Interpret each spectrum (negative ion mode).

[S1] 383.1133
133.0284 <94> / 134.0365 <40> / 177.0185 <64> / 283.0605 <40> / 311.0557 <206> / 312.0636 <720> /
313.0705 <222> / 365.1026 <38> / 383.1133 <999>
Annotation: Likely formula C21H20O7 ([M-H]-, ion C21H19O7-). Collision energy 27.5.
Fragment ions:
  383.1133 C21H19O7- precursor
  365.1026 C21H17O6-
  312.0636 C17H12O6-•
  311.0557 C17H11O6-
  283.0605 C16H11O5-
  177.0185 C9H5O4-

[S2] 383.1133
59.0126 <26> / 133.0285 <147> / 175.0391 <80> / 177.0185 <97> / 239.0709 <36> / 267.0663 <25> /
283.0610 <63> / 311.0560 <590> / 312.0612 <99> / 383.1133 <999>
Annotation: Likely formula C21H20O7 ([M-H]-, ion C21H19O7-). Collision energy 27.5.
Fragment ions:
  383.1133 C21H19O7- precursor
  311.0560 C17H11O6-
  283.0610 C16H11O5-
  267.0663 C16H11O4-
  239.0709 C15H11O3-
  177.0185 C9H5O4-

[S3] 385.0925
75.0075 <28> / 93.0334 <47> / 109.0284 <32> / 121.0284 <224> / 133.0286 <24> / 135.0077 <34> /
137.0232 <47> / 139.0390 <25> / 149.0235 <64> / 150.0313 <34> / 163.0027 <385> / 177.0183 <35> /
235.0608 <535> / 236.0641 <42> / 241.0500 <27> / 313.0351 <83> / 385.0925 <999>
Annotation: Likely formula C20H18O8 ([M-H]-, ion C20H17O8-). Likely class: Flavonoids. Collision energy 27.5.
Fragment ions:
  385.0925 C20H17O8- precursor
  313.0351 C16H9O7-
  241.0500 C14H9O4-
  235.0608 C12H11O5-
  149.0235 C8H5O3-
  133.0286 C8H5O2-

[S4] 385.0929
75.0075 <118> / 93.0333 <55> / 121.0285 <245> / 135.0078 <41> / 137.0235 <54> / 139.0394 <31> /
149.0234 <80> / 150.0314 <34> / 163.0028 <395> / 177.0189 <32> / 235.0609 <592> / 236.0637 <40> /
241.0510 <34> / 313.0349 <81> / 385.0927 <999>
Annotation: Likely formula C20H18O8 ([M-H]-, ion C20H17O8-). Likely class: Flavonoids. Collision energy 27.5.
Fragment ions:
  385.0927 C20H17O8- precursor
  313.0349 C16H9O7-
  241.0510 C14H9O4-
  235.0609 C12H11O5-
  177.0189 C9H5O4-
  139.0394 C7H7O3-
  137.0235 C7H5O3-

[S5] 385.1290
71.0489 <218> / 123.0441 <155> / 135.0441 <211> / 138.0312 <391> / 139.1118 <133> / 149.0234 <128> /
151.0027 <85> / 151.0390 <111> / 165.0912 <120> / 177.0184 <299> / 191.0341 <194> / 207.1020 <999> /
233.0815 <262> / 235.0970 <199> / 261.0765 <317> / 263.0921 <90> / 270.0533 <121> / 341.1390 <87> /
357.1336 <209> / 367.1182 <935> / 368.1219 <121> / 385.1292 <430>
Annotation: Ion formula C21H21O7-; adduct and structure open. Collision energy 27.5.
Fragment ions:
  385.1292 C21H21O7- precursor
  367.1182 C21H19O6-
  357.1336 C20H21O6-
  341.1390 C20H21O5-
  270.0533 C15H10O5-•
  263.0921 C14H15O5-
  261.0765 C14H13O5-
  235.0970 C13H15O4-
  233.0815 C13H13O4-
  207.1020 C12H15O3-

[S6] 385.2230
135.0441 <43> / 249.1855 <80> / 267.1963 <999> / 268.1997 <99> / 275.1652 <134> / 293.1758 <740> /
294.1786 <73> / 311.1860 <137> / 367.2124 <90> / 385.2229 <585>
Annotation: Ion formula C20H33O7-; adduct and structure open. Collision energy 27.5.
Fragment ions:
  385.2229 C20H33O7- precursor
  367.2124 C20H31O6-
  311.1860 C17H27O5-
  293.1758 C17H25O4-
  275.1652 C17H23O3-
  267.1963 C16H27O3-
  249.1855 C16H25O2-

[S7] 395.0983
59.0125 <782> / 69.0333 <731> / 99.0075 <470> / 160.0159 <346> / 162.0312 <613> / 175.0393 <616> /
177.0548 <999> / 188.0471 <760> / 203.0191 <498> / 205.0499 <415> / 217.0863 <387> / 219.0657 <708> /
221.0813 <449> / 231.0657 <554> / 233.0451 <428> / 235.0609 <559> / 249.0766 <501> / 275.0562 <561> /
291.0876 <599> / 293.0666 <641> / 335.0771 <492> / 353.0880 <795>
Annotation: Ion formula C18H19O10-; adduct and structure open. Collision energy 27.5.
Fragment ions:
  353.0880 C16H17O9-
  335.0771 C16H15O8-
  293.0666 C14H13O7-
  291.0876 C15H15O6-
  275.0562 C14H11O6-
  249.0766 C13H13O5-
  235.0609 C12H11O5-
  233.0451 C12H9O5-
  231.0657 C13H11O4-
  221.0813 C12H13O4-
  219.0657 C12H11O4-
  217.0863 C13H13O3-
  205.0499 C11H9O4-
  203.0191 C7H7O7-
  188.0471 C11H8O3-•
  177.0548 C10H9O3-
  175.0393 C10H7O3-

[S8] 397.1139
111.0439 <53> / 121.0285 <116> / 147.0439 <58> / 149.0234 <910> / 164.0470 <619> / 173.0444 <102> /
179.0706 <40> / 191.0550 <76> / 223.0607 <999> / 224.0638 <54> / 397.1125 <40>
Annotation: Ion C20H18FN4O2S-; neutral C20H19FN4O2S, RDBE 13; structure open. Collision energy 27.5.
Fragment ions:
  397.1125 C20H18FN4O2S- precursor
  223.0607 C12H12FOS-
  191.0550 C8H12FO2S-
  173.0444 C8H10FOS-
  164.0470 C7H6N3O2-

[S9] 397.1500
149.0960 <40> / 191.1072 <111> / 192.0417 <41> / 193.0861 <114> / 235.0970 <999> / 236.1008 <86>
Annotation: Likely formula C19H26O9 ([M-H]-, ion C19H25O9-). Collision energy 27.5.
Fragment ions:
  235.0970 C13H15O4-
  193.0861 C11H13O3-
  191.1072 C12H15O2-

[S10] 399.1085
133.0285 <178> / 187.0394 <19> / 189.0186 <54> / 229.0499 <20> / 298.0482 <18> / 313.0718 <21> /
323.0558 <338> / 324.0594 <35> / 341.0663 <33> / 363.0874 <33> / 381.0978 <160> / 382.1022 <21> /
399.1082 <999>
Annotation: Likely formula C21H20O8 ([M-H]-, ion C21H19O8-). Collision energy 27.5.
Fragment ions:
  399.1082 C21H19O8- precursor
  381.0978 C21H17O7-
  363.0874 C21H15O6-
  341.0663 C18H13O7-
  323.0558 C18H11O6-
  313.0718 C17H13O6-
  229.0499 C13H9O4-
  187.0394 C11H7O3-

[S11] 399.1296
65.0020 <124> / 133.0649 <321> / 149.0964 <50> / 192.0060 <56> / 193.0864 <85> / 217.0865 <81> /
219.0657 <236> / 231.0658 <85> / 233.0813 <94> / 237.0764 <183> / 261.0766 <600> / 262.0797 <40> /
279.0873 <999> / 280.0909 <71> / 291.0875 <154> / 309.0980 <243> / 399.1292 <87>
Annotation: Likely formula C18H24O10 ([M-H]-, ion C18H23O10-). Likely class: Organooxygen compounds. Collision energy 27.5.
Fragment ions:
  399.1292 C18H23O10- precursor
  309.0980 C15H17O7-
  291.0875 C15H15O6-
  279.0873 C14H15O6-
  261.0766 C14H13O5-
  237.0764 C12H13O5-
  233.0813 C13H13O4-
  231.0658 C13H11O4-
  219.0657 C12H11O4-
  217.0865 C13H13O3-
  193.0864 C11H13O3-
  149.0964 C10H13O-

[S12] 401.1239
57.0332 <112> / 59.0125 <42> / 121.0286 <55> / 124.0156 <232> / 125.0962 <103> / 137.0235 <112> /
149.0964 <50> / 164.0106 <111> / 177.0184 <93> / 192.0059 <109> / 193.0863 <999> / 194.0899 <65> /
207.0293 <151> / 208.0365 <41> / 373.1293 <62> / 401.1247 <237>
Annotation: Ion formula C21H21O8-; adduct and structure open. Likely class: Flavonoids. Collision energy 27.5.
Fragment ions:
  401.1247 C21H21O8- precursor
  373.1293 C20H21O7-
  207.0293 C10H7O5-
  193.0863 C11H13O3-
  177.0184 C9H5O4-
  149.0964 C10H13O-
  121.0286 C7H5O2-

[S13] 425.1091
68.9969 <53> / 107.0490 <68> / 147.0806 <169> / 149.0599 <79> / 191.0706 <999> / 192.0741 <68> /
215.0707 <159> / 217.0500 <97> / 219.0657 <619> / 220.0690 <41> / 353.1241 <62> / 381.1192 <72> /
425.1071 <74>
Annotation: Likely formula C19H22O11 ([M-H]-, ion C19H21O11-). Likely class: Organooxygen compounds. Collision energy 27.5.
Fragment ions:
  425.1071 C19H21O11- precursor
  381.1192 C18H21O9-
  353.1241 C17H21O8-
  219.0657 C12H11O4-
  217.0500 C12H9O4-
  215.0707 C13H11O3-
  191.0706 C11H11O3-

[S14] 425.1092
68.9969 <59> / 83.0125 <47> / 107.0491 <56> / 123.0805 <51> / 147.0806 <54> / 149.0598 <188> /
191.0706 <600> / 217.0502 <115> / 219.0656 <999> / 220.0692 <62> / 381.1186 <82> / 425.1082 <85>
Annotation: Likely formula C19H22O11 ([M-H]-, ion C19H21O11-). Likely class: Organooxygen compounds. Collision energy 27.5.
Fragment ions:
  425.1082 C19H21O11- precursor
  381.1186 C18H21O9-
  219.0656 C12H11O4-
  217.0502 C12H9O4-
  191.0706 C11H11O3-

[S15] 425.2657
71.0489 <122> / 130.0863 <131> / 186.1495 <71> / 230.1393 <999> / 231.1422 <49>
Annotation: Likely formula C22H38N2O6 ([M-H]-, ion C22H37N2O6-). Likely class: Peptidomimetics. Collision energy 27.5.
Fragment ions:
  230.1393 C11H20NO4-
  186.1495 C10H20NO2-
Ranked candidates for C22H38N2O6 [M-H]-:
  0.34 Angolide, CCC(C)C1N=C(O)C(C(C)C)OC(=O)C(C(C)CC)N=C(O)C(C(C)C)OC1=O
  0.06 CC(C)CC1NC(=O)C(C(C)C)OC(=O)C(CC(C)C)NC(=O)C(C(C)C)OC1=O (in silico)
  0.06 CC(C)C1OC(=O)C(C(C)C)N(C)C(=O)C(C(C)C)OC(=O)C(C(C)C)N(C)C1=O
  0.54 none of these

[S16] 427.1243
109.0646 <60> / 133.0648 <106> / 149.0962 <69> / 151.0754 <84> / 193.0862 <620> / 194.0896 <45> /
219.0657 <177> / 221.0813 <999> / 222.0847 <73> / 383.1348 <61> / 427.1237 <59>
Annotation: Likely formula C19H24O11 ([M-H]-, ion C19H23O11-). Collision energy 27.5.
Fragment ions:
  427.1237 C19H23O11- precursor
  383.1348 C18H23O9-
  221.0813 C12H13O4-
  219.0657 C12H11O4-
  193.0862 C11H13O3-

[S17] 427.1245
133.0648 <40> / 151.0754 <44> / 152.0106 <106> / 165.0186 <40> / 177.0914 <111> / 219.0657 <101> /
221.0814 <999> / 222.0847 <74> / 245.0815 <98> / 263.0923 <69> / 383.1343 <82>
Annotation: Likely formula C19H24O11 ([M-H]-, ion C19H23O11-). Collision energy 27.5.
Fragment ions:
  383.1343 C18H23O9-
  263.0923 C14H15O5-
  245.0815 C14H13O4-
  221.0814 C12H13O4-
  219.0657 C12H11O4-
  177.0914 C11H13O2-
  165.0186 C8H5O4-

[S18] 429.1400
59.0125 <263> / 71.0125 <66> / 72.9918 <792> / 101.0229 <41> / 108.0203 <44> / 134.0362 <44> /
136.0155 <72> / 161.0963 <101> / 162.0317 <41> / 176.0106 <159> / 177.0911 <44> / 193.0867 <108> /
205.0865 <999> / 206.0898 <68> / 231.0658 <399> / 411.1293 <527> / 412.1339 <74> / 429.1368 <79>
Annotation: Likely formula C19H26O11 ([M-H]-, ion C19H25O11-). Collision energy 27.5.
Fragment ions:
  429.1368 C19H25O11- precursor
  411.1293 C19H23O10-
  231.0658 C13H11O4-
  205.0865 C12H13O3-
  193.0867 C11H13O3-
  161.0963 C11H13O-

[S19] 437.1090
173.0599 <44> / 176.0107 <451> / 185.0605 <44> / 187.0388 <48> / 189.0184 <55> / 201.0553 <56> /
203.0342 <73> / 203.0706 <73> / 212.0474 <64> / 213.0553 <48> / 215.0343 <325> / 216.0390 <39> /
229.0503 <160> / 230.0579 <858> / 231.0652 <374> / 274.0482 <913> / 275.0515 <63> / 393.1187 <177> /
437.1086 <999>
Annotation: Likely formula C20H22O11 ([M-H]-, ion C20H21O11-). Collision energy 27.5.
Fragment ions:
  437.1086 C20H21O11- precursor
  393.1187 C19H21O9-
  274.0482 C14H10O6-•
  230.0579 C13H10O4-•
  229.0503 C13H9O4-
  215.0343 C12H7O4-
  213.0553 C13H9O3-
  203.0706 C12H11O3-
  203.0342 C11H7O4-
  201.0553 C12H9O3-
  185.0605 C12H9O2-
  173.0599 C11H9O2-

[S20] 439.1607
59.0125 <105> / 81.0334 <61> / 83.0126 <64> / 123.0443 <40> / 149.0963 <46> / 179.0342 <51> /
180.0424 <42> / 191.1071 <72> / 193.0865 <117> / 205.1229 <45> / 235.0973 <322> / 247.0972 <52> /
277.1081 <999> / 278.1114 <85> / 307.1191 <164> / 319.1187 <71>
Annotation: Ion formula C21H27O10-; adduct and structure open. Collision energy 27.5.
Fragment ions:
  319.1187 C17H19O6-
  307.1191 C16H19O6-
  277.1081 C15H17O5-
  247.0972 C14H15O4-
  235.0973 C13H15O4-
  205.1229 C13H17O2-
  193.0865 C11H13O3-
  191.1071 C12H15O2-
  179.0342 C9H7O4-
  149.0963 C10H13O-
  123.0443 C7H7O2-

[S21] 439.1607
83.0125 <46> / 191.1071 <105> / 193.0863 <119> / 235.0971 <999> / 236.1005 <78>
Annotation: Ion formula C21H27O10-; adduct and structure open. Collision energy 27.5.
Fragment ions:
  235.0971 C13H15O4-
  193.0863 C11H13O3-
  191.1071 C12H15O2-

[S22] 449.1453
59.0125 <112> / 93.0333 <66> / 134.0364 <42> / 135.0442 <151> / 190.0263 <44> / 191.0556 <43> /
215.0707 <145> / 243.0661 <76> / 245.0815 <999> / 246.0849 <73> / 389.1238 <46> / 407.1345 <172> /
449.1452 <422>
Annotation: Likely formula C22H26O10 ([M-H]-, ion C22H25O10-). Collision energy 27.5.
Fragment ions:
  449.1452 C22H25O10- precursor
  407.1345 C20H23O9-
  389.1238 C20H21O8-
  245.0815 C14H13O4-
  243.0661 C14H11O4-
  215.0707 C13H11O3-
  191.0556 C7H11O6-
  135.0442 C8H7O2-

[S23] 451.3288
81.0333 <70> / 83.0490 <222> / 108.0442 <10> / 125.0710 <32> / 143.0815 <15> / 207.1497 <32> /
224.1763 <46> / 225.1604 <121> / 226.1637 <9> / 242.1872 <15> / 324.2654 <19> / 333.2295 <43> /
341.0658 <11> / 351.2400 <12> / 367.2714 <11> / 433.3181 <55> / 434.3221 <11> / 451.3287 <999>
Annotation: Ion formula C24H43N4O4-; adduct and structure open. Likely class: Lactams. Collision energy 27.5.
Fragment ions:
  451.3287 C24H43N4O4- precursor
  433.3181 C24H41N4O3-
  367.2714 C19H35N4O3-
  351.2400 C18H31N4O3-
  333.2295 C18H29N4O2-
  324.2654 C18H34N3O2-
  242.1872 C12H24N3O2-
  225.1604 C12H21N2O2-
  224.1763 C12H22N3O-
  207.1497 C12H19N2O-
  81.0333 C3H3N3-•

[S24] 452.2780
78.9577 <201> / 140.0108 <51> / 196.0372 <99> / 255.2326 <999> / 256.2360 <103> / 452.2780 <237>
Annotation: [M-H]- of LPE 16:0, C21H44NO7P (rule-based lipid annotation). Collision energy 27.5.
Fragment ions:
  452.2780 C21H43NO7P- precursor
  255.2326 C16H31O2-
  196.0372 C5H11NO5P-

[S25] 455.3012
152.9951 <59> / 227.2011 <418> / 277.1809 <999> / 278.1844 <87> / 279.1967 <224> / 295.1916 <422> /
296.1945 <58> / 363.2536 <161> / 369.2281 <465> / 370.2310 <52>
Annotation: Likely formula C25H44O7 ([M-H]-, ion C25H43O7-). Collision energy 27.5.
Fragment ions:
  369.2281 C20H33O6-
  363.2536 C22H35O4-
  295.1916 C17H27O4-
  279.1967 C17H27O3-
  277.1809 C17H25O3-
  227.2011 C14H27O2-

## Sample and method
Source given for the study: Cyperus rotundus
Acquired on: Q Exactive
Project: Reference metabolome of Cyperus rotundus, several tissues, redundant spectra removed
